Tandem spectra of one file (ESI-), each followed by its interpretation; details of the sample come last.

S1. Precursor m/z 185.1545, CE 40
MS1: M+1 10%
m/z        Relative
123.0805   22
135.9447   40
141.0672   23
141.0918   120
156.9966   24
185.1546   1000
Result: Ion C11H21O2-, likely [M-H]- of C11H22O2; structure open. Likely class: Fatty Acyls. Observed at 26.0 min.

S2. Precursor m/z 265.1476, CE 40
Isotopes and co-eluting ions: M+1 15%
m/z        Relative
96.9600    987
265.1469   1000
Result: Ion C12H25O4S-, likely [M-H]- of C12H26O4S; structure open. Observed at 26.0 min.
Ranked candidates for C12H26O4S [M-H]-: Dodecyl sulfate, CCCCCCCCCCCCOS(=O)(=O)O, p=0.30; dodecan-5-yl hydrogen sulfate, CCCCCCCC(CCCC)OS(=O)(=O)O, p=0.06; dodecan-6-yl hydrogen sulfate, CCCCCCC(CCCCC)OS(=O)(=O)O, p=0.06; 7-methylundecyl hydrogen sulfate, CCCCC(C)CCCCCCOS(=O)(=O)O, p=0.04; 2-methylundecyl hydrogen sulfate, CCCCCCCCCC(C)COS(=O)(=O)O, p=0.04; something else, p=0.50

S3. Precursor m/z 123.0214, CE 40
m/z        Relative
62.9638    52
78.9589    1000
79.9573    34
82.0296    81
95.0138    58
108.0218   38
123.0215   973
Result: Ion C3H8O3P-, likely [M-H]- of C3H9O3P; structure open. Observed at 26.0 min.
Ranked candidates for C3H9O3P [M-H]-: propylphosphonic acid, CCCP(=O)(O)O, p=0.28; propan-2-ylphosphonic acid, CC(C)P(=O)(O)O, p=0.09; something else, p=0.63

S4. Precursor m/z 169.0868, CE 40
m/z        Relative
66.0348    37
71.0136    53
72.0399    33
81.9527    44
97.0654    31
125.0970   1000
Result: Main product ions: 125.0970 C8H13O-, 71.0136 C3H3O2-. Ion C9H13O3-, likely [M-H]- of C9H14O3; structure open. Observed at 26.0 min.
Ranked candidates for C9H14O3 [M-H]-: CC(=O)C1CC(C(=O)O)C1(C)C, p=0.07; 2,2-dimethyl-4-oxocyclohexane-1-carboxylic acid, CC1(C)CC(=O)CCC1C(=O)O, p=0.07; 3,3-dimethyl-4-oxocyclohexane-1-carboxylic acid, CC1(C)CC(C(=O)O)CCC1=O, p=0.05; 2,2-dimethyl-5-oxocyclohexane-1-carboxylic acid, CC1(C)CCC(=O)CC1C(=O)O, p=0.04; 1-methyl-2-oxabicyclo[2.2.2]octane-3-carboxylic acid, CC12CCC(CC1)C(C(=O)O)O2, p=0.03; something else, p=0.74

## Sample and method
Mass spectrometer: Thermo Q Exactive HF-X Orbitrap
Run type: pooled QC
Method: data-dependent MS/MS, negative mode
Sample: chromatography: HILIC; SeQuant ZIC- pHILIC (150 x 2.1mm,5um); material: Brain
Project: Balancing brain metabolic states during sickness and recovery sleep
